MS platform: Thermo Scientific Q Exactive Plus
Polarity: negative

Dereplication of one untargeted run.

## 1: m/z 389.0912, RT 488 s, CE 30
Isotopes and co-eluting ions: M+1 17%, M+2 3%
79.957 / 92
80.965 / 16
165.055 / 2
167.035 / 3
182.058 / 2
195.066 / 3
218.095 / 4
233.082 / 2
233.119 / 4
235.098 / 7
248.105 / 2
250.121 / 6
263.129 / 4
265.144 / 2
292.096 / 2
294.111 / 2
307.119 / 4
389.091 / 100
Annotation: Ion C16H21O9S-, likely [M-H]- of C16H22O9S; structure open. (p = 0.94).
Assigned peaks: 80.965 HO3S-; 233.119 C14H17O3-; 235.098 C13H15O4-; 263.129 C15H19O4-; 389.091 C16H21O9S- (precursor)

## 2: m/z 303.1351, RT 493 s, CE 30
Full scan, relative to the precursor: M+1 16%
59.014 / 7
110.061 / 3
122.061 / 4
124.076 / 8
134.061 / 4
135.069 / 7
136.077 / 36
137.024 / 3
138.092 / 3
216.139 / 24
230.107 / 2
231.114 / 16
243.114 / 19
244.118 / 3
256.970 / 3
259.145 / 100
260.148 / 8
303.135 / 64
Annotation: Ion formula C16H19N2O4-; adduct and structure open. (p = 0.99).
Assigned peaks: 59.014 C2H3O2-; 122.061 C7H8NO-; 124.076 C7H10NO-; 134.061 C8H8NO-; 136.077 C8H10NO-; 216.139 C14H18NO-; 231.114 C13H15N2O2-; 243.114 C14H15N2O2-; 259.145 C15H19N2O2-; 303.135 C16H19N2O4- (precursor)

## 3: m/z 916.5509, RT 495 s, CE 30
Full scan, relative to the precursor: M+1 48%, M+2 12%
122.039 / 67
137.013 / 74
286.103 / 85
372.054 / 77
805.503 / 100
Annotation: Not annotated.

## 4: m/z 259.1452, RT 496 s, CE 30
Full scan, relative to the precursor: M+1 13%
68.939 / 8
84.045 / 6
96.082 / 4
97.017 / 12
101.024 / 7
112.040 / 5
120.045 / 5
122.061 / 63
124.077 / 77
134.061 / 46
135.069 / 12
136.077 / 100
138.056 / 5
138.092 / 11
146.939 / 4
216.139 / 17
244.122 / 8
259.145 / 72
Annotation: Ion formula C15H19N2O2-; adduct and structure open. (p = 1.00).
Assigned peaks: 84.045 C4H6NO-; 96.082 C6H10N-; 97.017 C4H3NO2-•; 112.040 C5H6NO2-; 120.045 C7H6NO-; 122.061 C7H8NO-; 124.077 C7H10NO-; 134.061 C8H8NO-; 135.069 C8H9NO-•; 136.077 C8H10NO-; 138.056 C7H8NO2-; 138.092 C8H12NO-; 216.139 C14H18NO-; 259.145 C15H19N2O2- (precursor)

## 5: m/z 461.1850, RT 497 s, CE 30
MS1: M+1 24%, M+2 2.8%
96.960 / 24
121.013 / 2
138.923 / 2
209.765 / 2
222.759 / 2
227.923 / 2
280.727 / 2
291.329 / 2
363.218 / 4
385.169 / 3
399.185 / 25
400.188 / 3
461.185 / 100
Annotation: Ion C21H33O9S-, likely [M-H]- of C21H34O9S; structure open. Class: Steroids and steroid derivatives. (p = 0.92).
Assigned peaks: 96.960 HO4S-; 363.218 C21H31O5-; 385.169 C19H29O6S-; 399.185 C20H31O6S-; 461.185 C21H33O9S- (precursor)

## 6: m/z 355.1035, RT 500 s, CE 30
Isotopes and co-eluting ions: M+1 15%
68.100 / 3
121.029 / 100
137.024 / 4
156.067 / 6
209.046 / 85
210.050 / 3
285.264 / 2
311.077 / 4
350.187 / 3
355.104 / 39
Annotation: Ion C16H19O9-, likely [M-H]- of C16H20O9; structure open. Class: Benzene and substituted derivatives. (p = 0.93).
Assigned peaks: 121.029 C7H5O2-; 209.046 C10H9O5-; 311.077 C14H15O8-; 355.104 C16H19O9- (precursor)
Chance of each structure for C16H20O9 [M-H]-: O=C(O)COCCOCCOC(=O)c1ccc(C(=O)OCCO)cc1 (in silico): 0.14; other: 0.86

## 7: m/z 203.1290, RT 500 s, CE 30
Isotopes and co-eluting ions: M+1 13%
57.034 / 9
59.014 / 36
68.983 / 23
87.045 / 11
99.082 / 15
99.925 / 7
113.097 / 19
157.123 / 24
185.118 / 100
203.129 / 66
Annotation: Ion formula C10H19O4-; adduct and structure open. (p = 1.00).
Assigned peaks: 57.034 C3H5O-; 59.014 C2H3O2-; 87.045 C4H7O2-; 99.082 C6H11O-; 113.097 C7H13O-; 157.123 C9H17O2-; 185.118 C10H17O3-; 203.129 C10H19O4- (precursor)

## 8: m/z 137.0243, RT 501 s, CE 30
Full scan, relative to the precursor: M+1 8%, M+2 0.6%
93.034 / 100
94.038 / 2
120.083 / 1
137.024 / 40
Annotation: Ion C7H5O3-, likely [M-H]- of C7H6O3; structure open. (p = 0.96).
Assigned peaks: 93.034 C6H5O-; 137.024 C7H5O3- (precursor)
Chance of each structure for C7H6O3 [M-H]-: Salicylic acid, O=C(O)c1ccccc1O: 0.36; 4-Hydroxybenzoic acid, O=C(O)c1ccc(O)cc1: 0.04; 3-hydroxybenzoic acid, O=C(O)c1cccc(O)c1: 0.03; other: 0.57

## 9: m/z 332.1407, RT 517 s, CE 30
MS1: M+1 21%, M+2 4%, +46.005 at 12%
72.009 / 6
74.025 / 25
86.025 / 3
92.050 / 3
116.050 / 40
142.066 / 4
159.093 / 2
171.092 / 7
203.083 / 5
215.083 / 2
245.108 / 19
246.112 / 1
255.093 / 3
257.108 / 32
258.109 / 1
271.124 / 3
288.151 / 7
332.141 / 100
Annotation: Ion formula C20H18N3O2-; adduct and structure open. Class: Indoles and derivatives. (p = 1.00).
Assigned peaks: 72.009 C2H2NO2-; 74.025 C2H4NO2-; 86.025 C3H4NO2-; 92.050 C6H6N-; 116.050 C8H6N-; 142.066 C10H8N-; 159.093 C10H11N2-; 171.092 C11H11N2-; 203.083 C11H11N2O2-; 215.083 C12H11N2O2-; 245.108 C17H13N2-; 255.093 C18H11N2-; 257.108 C18H13N2-; 271.124 C19H15N2-; 288.151 C19H18N3-; 332.141 C20H18N3O2- (precursor)

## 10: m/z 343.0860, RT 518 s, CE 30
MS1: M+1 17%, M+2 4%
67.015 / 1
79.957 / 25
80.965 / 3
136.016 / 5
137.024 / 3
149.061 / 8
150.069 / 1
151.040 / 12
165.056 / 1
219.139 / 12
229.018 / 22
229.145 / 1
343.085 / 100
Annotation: Ion C15H19O7S-, likely [M-H]- of C15H20O7S; structure open. (p = 0.85).
Assigned peaks: 80.965 HO3S-; 136.016 C7H4O3-•; 137.024 C7H5O3-; 149.061 C9H9O2-; 151.040 C8H7O3-; 165.056 C9H9O3-; 219.139 C14H19O2-; 229.018 C9H9O5S-; 343.085 C15H19O7S- (precursor)
Chance of each structure for C15H20O7S [M-H]-: gamma-CEHC sulfate, Cc1c(OS(=O)(=O)O)cc2c(c1C)OC(C)(CCC(=O)O)CC2: 0.21; other: 0.79

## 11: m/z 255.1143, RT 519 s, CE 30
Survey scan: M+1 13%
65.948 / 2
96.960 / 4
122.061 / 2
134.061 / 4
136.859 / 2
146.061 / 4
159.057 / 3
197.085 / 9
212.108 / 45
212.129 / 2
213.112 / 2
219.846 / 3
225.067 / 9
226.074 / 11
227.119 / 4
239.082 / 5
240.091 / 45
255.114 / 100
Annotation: Ion C15H15N2O2-, likely [M-H]- of C15H16N2O2; structure open. (p = 0.96).
Assigned peaks: 122.061 C7H8NO-; 134.061 C8H8NO-; 146.061 C9H8NO-; 159.057 C9H7N2O-; 197.085 C13H11NO-•; 212.108 C14H14NO-; 225.067 C13H9N2O2-; 226.074 C13H10N2O2-•; 227.119 C14H15N2O-; 239.082 C14H11N2O2-; 240.091 C14H12N2O2-•; 255.114 C15H15N2O2- (precursor)

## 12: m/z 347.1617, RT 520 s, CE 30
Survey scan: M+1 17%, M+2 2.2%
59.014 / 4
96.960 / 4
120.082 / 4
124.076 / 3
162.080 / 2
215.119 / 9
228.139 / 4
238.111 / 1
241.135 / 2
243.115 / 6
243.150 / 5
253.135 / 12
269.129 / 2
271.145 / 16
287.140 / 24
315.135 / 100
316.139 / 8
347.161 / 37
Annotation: Ion formula C18H23N2O5-; adduct and structure open. (p = 1.00).
Assigned peaks: 59.014 C2H3O2-; 120.082 C8H10N-; 215.119 C13H15N2O-; 243.115 C14H15N2O2-; 243.150 C15H19N2O-; 253.135 C16H17N2O-; 271.145 C16H19N2O2-; 287.140 C16H19N2O3-; 315.135 C17H19N2O4-; 347.161 C18H23N2O5- (precursor)
